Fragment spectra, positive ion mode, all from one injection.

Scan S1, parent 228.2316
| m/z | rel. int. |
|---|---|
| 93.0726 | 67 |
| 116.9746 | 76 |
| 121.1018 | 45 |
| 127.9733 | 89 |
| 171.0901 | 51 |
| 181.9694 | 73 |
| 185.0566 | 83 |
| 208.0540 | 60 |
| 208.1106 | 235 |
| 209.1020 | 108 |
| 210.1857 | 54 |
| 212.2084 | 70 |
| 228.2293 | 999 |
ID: Unassigned. It comes off at 8.2 min.

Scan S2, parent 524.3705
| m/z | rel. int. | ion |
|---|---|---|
| 86.0961 | 16 |  |
| 104.1065 | 155 | C5H14NO+ |
| 124.9991 | 40 | C2H6O4P+ |
| 184.0722 | 498 | C5H15NO4P+ |
| 185.0755 | 26 |  |
| 258.1106 | 16 |  |
| 341.3055 | 22 |  |
| 506.3604 | 34 | C26H53NO6P+ |
| 524.3700 | 999 | C26H55NO7P+ (precursor) |
ID: Fragments are those of a lysophosphatidylcholine. Mass fits LPC 18:0, C26H54NO7P, as [M+H]+. It comes off at 8.2 min.

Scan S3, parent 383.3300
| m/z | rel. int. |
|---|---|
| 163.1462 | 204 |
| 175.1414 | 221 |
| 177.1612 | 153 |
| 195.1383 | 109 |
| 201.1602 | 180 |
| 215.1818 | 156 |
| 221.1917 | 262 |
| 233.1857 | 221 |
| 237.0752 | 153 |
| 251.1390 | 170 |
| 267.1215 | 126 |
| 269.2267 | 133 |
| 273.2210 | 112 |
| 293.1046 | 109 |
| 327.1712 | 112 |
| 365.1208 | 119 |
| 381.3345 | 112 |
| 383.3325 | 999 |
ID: Unknown. It comes off at 8.4 min.

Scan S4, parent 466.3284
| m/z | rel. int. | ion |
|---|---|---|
| 142.0258 | 15 | C2H9NO4P+ |
| 155.0093 | 21 | C3H8O5P+ |
| 198.0533 | 14 |  |
| 294.3147 | 248 | C20H40N+ |
| 295.3179 | 56 |  |
| 312.3258 | 72 | C20H42NO+ |
| 313.3293 | 11 |  |
| 392.2930 | 27 | C20H43NO4P+ |
| 393.3000 | 6 |  |
| 423.2855 | 18 | C21H44O6P+ |
| 424.2940 | 5 |  |
| 425.3013 | 13 | C21H46O6P+ |
| 448.3189 | 46 | C23H47NO5P+ |
| 449.3185 | 9 |  |
| 450.3326 | 8 |  |
| 463.3012 | 12 |  |
| 464.3144 | 9 |  |
| 466.3285 | 999 | C23H49NO6P+ (precursor) |
ID: Likely formula C23H48NO6P ([M+H]+, ion C23H49NO6P+). Likely class: Glycerophospholipids. It comes off at 8.4 min.
Ranked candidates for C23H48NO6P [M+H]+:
- CCCCCCCCC=CCCCCCCCCNCCOP(=O)(O)OCC(O)CO (in silico): 9%
- other: 91%

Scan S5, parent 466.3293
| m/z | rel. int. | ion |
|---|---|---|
| 142.0265 | 15 | C2H9NO4P+ |
| 155.0091 | 30 | C3H8O5P+ |
| 198.0529 | 18 |  |
| 294.3145 | 300 | C20H40N+ |
| 295.3177 | 65 |  |
| 312.3255 | 80 | C20H42NO+ |
| 313.3276 | 30 |  |
| 392.2921 | 25 | C20H43NO4P+ |
| 393.2944 | 11 |  |
| 423.2857 | 26 | C21H44O6P+ |
| 448.3183 | 37 | C23H47NO5P+ |
| 449.3188 | 12 |  |
| 463.3051 | 17 |  |
| 464.3015 | 7 |  |
| 466.3287 | 999 | C23H49NO6P+ (precursor) |
ID: Likely formula C23H48NO6P ([M+H]+, ion C23H49NO6P+). It comes off at 8.4 min.
Ranked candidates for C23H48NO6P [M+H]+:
- CCCCCCCCC=CCCCCCCCCNCCOP(=O)(O)OCC(O)CO (in silico): 9%
- other: 91%

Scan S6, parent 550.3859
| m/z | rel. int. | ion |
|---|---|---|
| 104.1068 | 175 | C5H14NO+ |
| 124.9991 | 73 | C2H6O4P+ |
| 131.0724 | 21 |  |
| 135.1175 | 21 |  |
| 184.0721 | 792 | C5H15NO4P+ |
| 185.0789 | 25 |  |
| 258.1062 | 30 |  |
| 267.1196 | 20 |  |
| 284.2968 | 21 |  |
| 296.2958 | 21 |  |
| 339.2921 | 38 |  |
| 360.3077 | 26 |  |
| 461.2308 | 20 |  |
| 532.3761 | 50 | C28H55NO6P+ |
| 547.3020 | 32 |  |
| 547.3524 | 25 |  |
| 548.2999 | 25 |  |
| 550.3859 | 999 | C28H57NO7P+ (precursor) |
ID: Lipid: LPC 20:1 (C28H56NO7P, [M+H]+). It comes off at 8.4 min.

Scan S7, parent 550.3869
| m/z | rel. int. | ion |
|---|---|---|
| 83.0852 | 33 | C6H11+ |
| 86.0960 | 47 | C5H12N+ |
| 104.1051 | 190 |  |
| 124.9985 | 56 | C2H6O4P+ |
| 184.0728 | 576 | C5H15NO4P+ |
| 194.9995 | 69 |  |
| 200.1102 | 25 |  |
| 258.1080 | 52 | C8H21NO6P+ |
| 284.2897 | 29 |  |
| 310.1572 | 28 |  |
| 353.3097 | 25 |  |
| 529.3062 | 26 |  |
| 532.3784 | 77 |  |
| 547.2992 | 244 |  |
| 548.3018 | 83 |  |
| 548.3480 | 25 |  |
| 548.3885 | 26 |  |
| 550.3885 | 999 | C28H57NO7P+ (precursor) |
ID: Lipid: LPC 20:1 (C28H56NO7P, [M+H]+). It comes off at 8.4 min.

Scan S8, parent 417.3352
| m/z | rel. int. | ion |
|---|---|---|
| 123.0410 | 57 |  |
| 137.0587 | 999 | C8H9O2+ |
| 151.0747 | 381 | C9H11O2+ |
| 177.0931 | 61 |  |
| 264.1256 | 60 |  |
| 292.1245 | 61 |  |
| 318.1498 | 88 |  |
| 320.1438 | 66 |  |
| 333.1524 | 66 |  |
| 335.1728 | 78 |  |
| 336.1767 | 60 |  |
| 363.1700 | 114 |  |
| 391.2102 | 67 |  |
| 400.2929 | 82 |  |
| 401.3298 | 62 |  |
| 409.2982 | 131 |  |
| 415.3071 | 113 |  |
| 417.3337 | 585 | C27H45O3+ (precursor) |
ID: Composition C27H45O3+; not identified further. It comes off at 8.6 min.

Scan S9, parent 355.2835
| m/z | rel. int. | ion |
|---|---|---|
| 81.0697 | 107 | C6H9+ |
| 83.0860 | 49 | C6H11+ |
| 95.0857 | 140 | C7H11+ |
| 109.1002 | 89 | C8H13+ |
| 121.1007 | 54 | C9H13+ |
| 123.1161 | 65 | C9H15+ |
| 135.1155 | 62 | C10H15+ |
| 149.1311 | 52 | C11H17+ |
| 163.1478 | 51 | C12H19+ |
| 175.1478 | 61 | C13H19+ |
| 179.1789 | 58 | C13H23+ |
| 245.2248 | 433 | C18H29+ |
| 246.2288 | 83 |  |
| 263.2354 | 999 | C18H31O+ |
| 264.2384 | 180 |  |
| 337.2728 | 505 | C21H37O3+ |
| 338.2769 | 105 |  |
| 355.2846 | 218 | C21H39O4+ (precursor) |
ID: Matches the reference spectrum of MG 18:2: C21H38O4, ion [M+H]+. It comes off at 8.7 min.

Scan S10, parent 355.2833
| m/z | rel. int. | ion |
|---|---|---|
| 81.0692 | 184 | C6H9+ |
| 95.0852 | 238 | C7H11+ |
| 109.1002 | 145 | C8H13+ |
| 121.0998 | 90 | C9H13+ |
| 123.1165 | 128 | C9H15+ |
| 133.1000 | 75 | C10H13+ |
| 135.1169 | 85 | C10H15+ |
| 149.1319 | 104 | C11H17+ |
| 161.1310 | 114 | C12H17+ |
| 163.1474 | 101 | C12H19+ |
| 179.1793 | 84 | C13H23+ |
| 245.2252 | 488 | C18H29+ |
| 246.2296 | 82 |  |
| 263.2362 | 999 | C18H31O+ |
| 264.2400 | 179 |  |
| 337.2732 | 522 | C21H37O3+ |
| 338.2748 | 78 |  |
| 355.2832 | 140 | C21H39O4+ (precursor) |
ID: [M+H]+ of MG 18:2, C21H38O4; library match, given at the level the spectrum supports. Double-bond position and branching are not determined. It comes off at 8.7 min.

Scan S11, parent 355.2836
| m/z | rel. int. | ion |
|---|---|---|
| 81.0696 | 130 | C6H9+ |
| 95.0851 | 141 | C7H11+ |
| 109.1011 | 118 | C8H13+ |
| 121.1005 | 103 | C9H13+ |
| 123.1159 | 105 | C9H15+ |
| 133.1009 | 63 | C10H13+ |
| 137.1319 | 71 | C10H17+ |
| 147.1161 | 66 | C11H15+ |
| 161.1321 | 75 | C12H17+ |
| 163.1476 | 72 | C12H19+ |
| 175.1474 | 84 | C13H19+ |
| 245.2259 | 471 | C18H29+ |
| 246.2301 | 75 |  |
| 263.2358 | 999 | C18H31O+ |
| 264.2399 | 187 |  |
| 337.2731 | 344 | C21H37O3+ |
| 338.2770 | 73 |  |
| 355.2823 | 157 | C21H39O4+ (precursor) |
ID: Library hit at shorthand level: MG 18:2 | C21H38O4 | [M+H]+. It comes off at 8.8 min.

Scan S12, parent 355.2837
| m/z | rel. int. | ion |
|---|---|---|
| 81.0695 | 69 | C6H9+ |
| 95.0850 | 77 | C7H11+ |
| 109.1006 | 73 | C8H13+ |
| 121.1001 | 57 | C9H13+ |
| 123.1161 | 74 | C9H15+ |
| 137.1311 | 47 | C10H17+ |
| 149.1314 | 49 | C11H17+ |
| 161.1314 | 53 | C12H17+ |
| 165.1634 | 51 | C12H21+ |
| 175.1475 | 46 | C13H19+ |
| 179.1784 | 59 | C13H23+ |
| 245.2253 | 459 | C18H29+ |
| 246.2282 | 77 |  |
| 263.2362 | 999 | C18H31O+ |
| 264.2396 | 175 |  |
| 337.2730 | 345 | C21H37O3+ |
| 338.2769 | 64 |  |
| 355.2832 | 171 | C21H39O4+ (precursor) |
ID: C21H38O4, seen as [M+H]+: MG 18:2. Double-bond position and branching are not determined. It comes off at 8.9 min.

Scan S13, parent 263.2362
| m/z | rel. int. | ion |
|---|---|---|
| 81.0697 | 133 | C6H9+ |
| 93.0707 | 41 |  |
| 95.0861 | 141 | C7H11+ |
| 109.0998 | 100 | C8H13+ |
| 119.0855 | 50 | C9H11+ |
| 121.1005 | 68 | C9H13+ |
| 123.1164 | 71 | C9H15+ |
| 133.1005 | 53 | C10H13+ |
| 141.1269 | 56 | C9H17O+ |
| 147.1143 | 34 |  |
| 149.1329 | 51 |  |
| 151.1475 | 45 | C11H19+ |
| 161.1308 | 53 | C12H17+ |
| 163.1484 | 50 | C12H19+ |
| 175.1438 | 45 |  |
| 179.1796 | 45 | C13H23+ |
| 245.2256 | 185 | C18H29+ |
| 263.2362 | 999 | C18H31O+ (precursor) |
ID: Composition C18H31O+; not identified further. Possibly formed in the source. It comes off at 8.9 min.

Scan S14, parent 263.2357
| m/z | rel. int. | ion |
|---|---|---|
| 81.0709 | 48 |  |
| 95.0860 | 170 | C7H11+ |
| 97.0997 | 56 | C7H13+ |
| 107.0866 | 29 |  |
| 109.1000 | 103 | C8H13+ |
| 119.0824 | 46 |  |
| 121.1022 | 55 |  |
| 123.1163 | 158 | C9H15+ |
| 133.1025 | 41 |  |
| 147.1194 | 51 |  |
| 149.1313 | 47 | C11H17+ |
| 151.1455 | 46 |  |
| 165.1628 | 31 | C12H21+ |
| 179.1783 | 48 | C13H23+ |
| 219.2126 | 29 |  |
| 245.2242 | 225 | C18H29+ |
| 246.2303 | 55 |  |
| 263.2357 | 999 | C18H31O+ (precursor) |
ID: Composition C18H31O+; not identified further. Likely class: Fatty Acyls. Possibly formed in the source. It comes off at 8.9 min.

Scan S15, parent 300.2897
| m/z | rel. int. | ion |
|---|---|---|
| 95.0858 | 62 | C7H11+ |
| 97.0664 | 90 |  |
| 97.1007 | 41 | C7H13+ |
| 111.1168 | 67 | C8H15+ |
| 133.1012 | 91 | C10H13+ |
| 171.1386 | 44 |  |
| 219.2067 | 131 |  |
| 237.2179 | 189 |  |
| 238.2230 | 64 |  |
| 254.2804 | 66 |  |
| 255.1844 | 55 |  |
| 255.2314 | 216 | C16H31O2+ |
| 256.2354 | 49 |  |
| 272.2939 | 495 | C17H38NO+ |
| 273.3000 | 50 |  |
| 282.2802 | 203 |  |
| 283.2773 | 68 |  |
| 300.2878 | 999 | C18H38NO2+ (precursor) |
ID: Composition C18H38NO2+; not identified further. It comes off at 9.0 min.

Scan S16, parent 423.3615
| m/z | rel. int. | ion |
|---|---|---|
| 95.0869 | 61 |  |
| 117.0723 | 46 |  |
| 119.0849 | 75 | C9H11+ |
| 123.1126 | 50 |  |
| 133.1015 | 48 | C10H13+ |
| 135.1159 | 105 | C10H15+ |
| 147.1183 | 44 |  |
| 159.1163 | 54 | C12H15+ |
| 160.1187 | 40 |  |
| 161.1325 | 92 | C12H17+ |
| 177.1647 | 133 |  |
| 201.1638 | 143 | C15H21+ |
| 203.1775 | 118 | C15H23+ |
| 213.1639 | 41 | C16H21+ |
| 217.1943 | 69 | C16H25+ |
| 269.2249 | 55 | C20H29+ |
| 421.3022 | 43 |  |
| 423.3602 | 999 |  |
ID: Composition C30H47O+; not identified further. It comes off at 9.0 min.

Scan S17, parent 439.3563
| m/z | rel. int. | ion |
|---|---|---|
| 119.0843 | 82 | C9H11+ |
| 121.0996 | 112 | C9H13+ |
| 133.1006 | 117 | C10H13+ |
| 135.1152 | 109 | C10H15+ |
| 149.1314 | 123 | C11H17+ |
| 161.1321 | 117 | C12H17+ |
| 177.1627 | 78 | C13H21+ |
| 189.1609 | 244 |  |
| 191.1785 | 449 | C14H23+ |
| 201.1645 | 134 |  |
| 203.1785 | 560 | C15H23+ |
| 204.1823 | 82 |  |
| 205.1957 | 228 |  |
| 217.1946 | 111 | C16H25+ |
| 221.1901 | 100 | C15H25O+ |
| 247.1686 | 132 | C16H23O2+ |
| 249.1847 | 213 | C16H25O2+ |
| 439.3566 | 999 | C30H47O2+ (precursor) |
ID: Composition C30H47O2+; not identified further. It comes off at 9.1 min.

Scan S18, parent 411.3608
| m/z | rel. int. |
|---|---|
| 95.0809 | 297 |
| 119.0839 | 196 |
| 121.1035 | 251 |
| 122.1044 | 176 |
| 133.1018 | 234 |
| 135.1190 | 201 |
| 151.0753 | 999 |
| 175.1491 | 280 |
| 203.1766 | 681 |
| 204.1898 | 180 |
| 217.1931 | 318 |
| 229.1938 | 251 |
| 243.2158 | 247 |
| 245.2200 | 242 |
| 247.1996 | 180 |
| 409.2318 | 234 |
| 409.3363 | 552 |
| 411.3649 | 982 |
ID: Unknown. It comes off at 9.2 min.

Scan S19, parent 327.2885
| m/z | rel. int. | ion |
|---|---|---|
| 81.0695 | 180 | C6H9+ |
| 83.0853 | 381 | C6H11+ |
| 95.0852 | 240 | C7H11+ |
| 97.1007 | 512 | C7H13+ |
| 109.1002 | 230 | C8H13+ |
| 111.1163 | 298 | C8H15+ |
| 121.1001 | 151 | C9H13+ |
| 123.1166 | 159 | C9H15+ |
| 135.1163 | 199 | C10H15+ |
| 149.1314 | 202 | C11H17+ |
| 161.1319 | 154 | C12H17+ |
| 163.1469 | 172 | C12H19+ |
| 245.2248 | 493 | C18H29+ |
| 263.2364 | 999 | C18H31O+ |
| 264.2386 | 174 |  |
| 281.2458 | 868 | C18H33O2+ |
| 282.2498 | 155 |  |
| 327.2888 | 376 | C20H39O3+ (precursor) |
ID: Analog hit: FA 18:2 ethyl ester | [M+H]+ | delta +18.0106 | +H2O. Ion formula C20H39O3+. Reads as water added: a hydrated form, or a less dehydrated ion of the same compound. The formula is firmer than the structure. It comes off at 9.3 min.

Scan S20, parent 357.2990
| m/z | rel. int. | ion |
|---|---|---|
| 81.0688 | 85 | C6H9+ |
| 83.0839 | 89 |  |
| 97.1021 | 151 |  |
| 109.1016 | 84 | C8H13+ |
| 121.1007 | 133 | C9H13+ |
| 123.1137 | 65 |  |
| 125.0958 | 72 | C8H13O+ |
| 135.1155 | 182 | C10H15+ |
| 139.1092 | 75 |  |
| 149.1337 | 84 |  |
| 151.1476 | 77 | C11H19+ |
| 247.2404 | 321 | C18H31+ |
| 265.2502 | 999 | C18H33O+ |
| 266.2545 | 169 |  |
| 339.2892 | 808 | C21H39O3+ |
| 340.2889 | 191 |  |
| 355.2757 | 79 |  |
| 357.2991 | 267 | C21H41O4+ (precursor) |
ID: C21H40O4, [M+H]+: MG 18:1 or an isomer (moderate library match). Double-bond position and branching are not determined. It comes off at 9.4 min.

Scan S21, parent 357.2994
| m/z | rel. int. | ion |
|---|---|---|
| 81.0694 | 81 | C6H9+ |
| 83.0844 | 65 | C6H11+ |
| 95.0845 | 64 | C7H11+ |
| 97.1018 | 49 |  |
| 109.1006 | 45 | C8H13+ |
| 121.1007 | 121 | C9H13+ |
| 123.1140 | 41 |  |
| 135.1165 | 117 | C10H15+ |
| 149.1316 | 56 | C11H17+ |
| 165.1636 | 37 | C12H21+ |
| 247.2413 | 283 | C18H31+ |
| 248.2456 | 71 |  |
| 265.2520 | 999 | C18H33O+ |
| 266.2542 | 141 |  |
| 283.2638 | 112 |  |
| 339.2881 | 600 | C21H39O3+ |
| 340.2927 | 164 |  |
| 357.2991 | 331 | C21H41O4+ (precursor) |
ID: Lipid MG 18:1 (C21H40O4, [M+H]+), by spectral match. It comes off at 9.4 min.

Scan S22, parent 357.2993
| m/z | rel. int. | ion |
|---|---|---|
| 83.0853 | 37 | C6H11+ |
| 95.0859 | 33 | C7H11+ |
| 97.1003 | 58 | C7H13+ |
| 109.0990 | 29 |  |
| 121.1000 | 86 | C9H13+ |
| 123.1152 | 37 | C9H15+ |
| 135.1155 | 60 | C10H15+ |
| 149.1303 | 48 |  |
| 151.1470 | 34 | C11H19+ |
| 165.1638 | 35 | C12H21+ |
| 247.2421 | 263 | C18H31+ |
| 248.2431 | 46 |  |
| 265.2509 | 999 | C18H33O+ |
| 266.2556 | 147 |  |
| 283.2606 | 97 | C18H35O2+ |
| 339.2881 | 613 | C21H39O3+ |
| 340.2929 | 92 |  |
| 357.2975 | 216 | C21H41O4+ (precursor) |
ID: [M+H]+ of MG 18:1, C21H40O4; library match, given at the level the spectrum supports. It comes off at 9.4 min.

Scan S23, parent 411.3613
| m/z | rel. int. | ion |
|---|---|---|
| 95.0848 | 157 | C7H11+ |
| 109.0999 | 193 | C8H13+ |
| 121.1014 | 137 | C9H13+ |
| 133.1005 | 123 | C10H13+ |
| 135.1159 | 162 | C10H15+ |
| 147.1162 | 110 | C11H15+ |
| 161.1314 | 135 | C12H17+ |
| 163.1464 | 111 | C12H19+ |
| 175.1480 | 234 | C13H19+ |
| 177.1638 | 160 | C13H21+ |
| 189.1643 | 205 |  |
| 191.1775 | 131 | C14H23+ |
| 193.1570 | 96 | C13H21O+ |
| 203.1771 | 210 | C15H23+ |
| 229.1953 | 107 | C17H25+ |
| 257.2278 | 119 |  |
| 393.3502 | 192 | C29H45+ |
| 411.3607 | 999 | C29H47O+ (precursor) |
ID: Composition C29H47O+; not identified further. It comes off at 9.4 min.

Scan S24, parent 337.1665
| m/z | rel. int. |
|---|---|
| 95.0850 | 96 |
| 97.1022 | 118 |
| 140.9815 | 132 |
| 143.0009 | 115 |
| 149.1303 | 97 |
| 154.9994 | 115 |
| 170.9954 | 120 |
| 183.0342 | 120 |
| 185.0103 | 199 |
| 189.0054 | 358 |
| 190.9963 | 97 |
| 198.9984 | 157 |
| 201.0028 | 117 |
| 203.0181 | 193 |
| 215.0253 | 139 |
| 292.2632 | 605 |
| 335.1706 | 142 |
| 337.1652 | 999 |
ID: Not annotated. It comes off at 9.5 min.

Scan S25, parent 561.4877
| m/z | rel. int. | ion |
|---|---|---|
| 83.0848 | 126 | C6H11+ |
| 95.0845 | 133 | C7H11+ |
| 97.1002 | 161 | C7H13+ |
| 111.1152 | 209 | C8H15+ |
| 123.1174 | 109 |  |
| 125.1315 | 99 | C9H17+ |
| 139.1473 | 175 | C10H19+ |
| 161.1317 | 178 | C12H17+ |
| 165.1292 | 109 |  |
| 179.1424 | 145 | C12H19O+ |
| 179.1779 | 115 | C13H23+ |
| 245.2261 | 267 | C18H29+ |
| 263.2357 | 999 | C18H31O+ |
| 264.2386 | 171 |  |
| 281.2470 | 531 | C18H33O2+ |
| 543.4769 | 161 | C36H63O3+ |
| 559.3934 | 102 |  |
| 561.4858 | 594 | C36H65O4+ (precursor) |
ID: Composition C36H65O4+; not identified further. It comes off at 9.5 min.

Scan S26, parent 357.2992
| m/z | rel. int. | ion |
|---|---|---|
| 81.0699 | 72 | C6H9+ |
| 83.0852 | 64 | C6H11+ |
| 95.0853 | 114 | C7H11+ |
| 97.1003 | 79 | C7H13+ |
| 107.0854 | 33 | C8H11+ |
| 109.0999 | 89 | C8H13+ |
| 121.1007 | 141 | C9H13+ |
| 123.1150 | 42 |  |
| 135.1156 | 135 | C10H15+ |
| 149.1305 | 63 |  |
| 247.2408 | 280 | C18H31+ |
| 248.2447 | 40 |  |
| 265.2515 | 999 | C18H33O+ |
| 266.2552 | 169 |  |
| 283.2625 | 81 | C18H35O2+ |
| 339.2888 | 525 | C21H39O3+ |
| 340.2918 | 92 |  |
| 357.2989 | 253 | C21H41O4+ (precursor) |
ID: [M+H]+ of MG 18:1, C21H40O4; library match, given at the level the spectrum supports. It comes off at 9.6 min.

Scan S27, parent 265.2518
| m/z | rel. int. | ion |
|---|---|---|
| 81.0639 | 25 |  |
| 82.0726 | 27 |  |
| 83.0862 | 72 |  |
| 95.0851 | 73 | C7H11+ |
| 97.0997 | 78 | C7H13+ |
| 109.0972 | 39 |  |
| 111.0793 | 39 | C7H11O+ |
| 111.1169 | 30 | C8H15+ |
| 121.0998 | 122 | C9H13+ |
| 123.1156 | 56 | C9H15+ |
| 133.0982 | 23 |  |
| 135.1147 | 101 |  |
| 149.1333 | 93 |  |
| 151.1472 | 40 | C11H19+ |
| 246.2325 | 40 | C18H30+• |
| 247.1935 | 33 |  |
| 247.2413 | 158 | C18H31+ |
| 265.2500 | 999 | C18H33O+ (precursor) |
ID: Composition C18H33O+; not identified further. Possibly formed in the source. It comes off at 9.6 min.

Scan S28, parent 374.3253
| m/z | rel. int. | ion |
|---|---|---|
| 81.0694 | 137 | C6H9+ |
| 95.0859 | 102 | C7H11+ |
| 97.1029 | 62 |  |
| 109.0997 | 67 | C8H13+ |
| 121.1003 | 184 | C9H13+ |
| 135.1160 | 95 | C10H15+ |
| 153.1274 | 57 | C10H17O+ |
| 244.1515 | 73 |  |
| 247.2407 | 215 | C18H31+ |
| 265.2510 | 999 | C18H33O+ |
| 266.2566 | 181 |  |
| 283.2614 | 183 | C18H35O2+ |
| 339.2228 | 171 |  |
| 339.2870 | 631 | C21H39O3+ |
| 340.2970 | 119 |  |
| 357.2352 | 74 |  |
| 357.2979 | 716 | C21H41O4+ |
| 358.3031 | 240 |  |
ID: [M+NH4]+ of MG 18:1, C21H40O4. It comes off at 9.6 min.

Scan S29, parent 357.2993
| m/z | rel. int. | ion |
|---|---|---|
| 81.0699 | 77 | C6H9+ |
| 83.0852 | 66 | C6H11+ |
| 95.0848 | 110 | C7H11+ |
| 97.1005 | 102 | C7H13+ |
| 109.1002 | 99 | C8H13+ |
| 121.1004 | 148 | C9H13+ |
| 123.1158 | 45 | C9H15+ |
| 135.1155 | 145 | C10H15+ |
| 149.1323 | 60 | C11H17+ |
| 151.1473 | 46 | C11H19+ |
| 247.2411 | 298 | C18H31+ |
| 248.2465 | 55 |  |
| 265.2517 | 999 | C18H33O+ |
| 266.2550 | 188 |  |
| 283.2642 | 92 |  |
| 339.2883 | 527 | C21H39O3+ |
| 340.2904 | 93 |  |
| 357.2991 | 264 | C21H41O4+ (precursor) |
ID: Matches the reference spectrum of MG 18:1: C21H40O4, ion [M+H]+. May be an in-source fragment of S28. It comes off at 9.6 min.

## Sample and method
Sample origin: Mus musculus
Mass spectrometer: maXis
Material: feces
Dataset: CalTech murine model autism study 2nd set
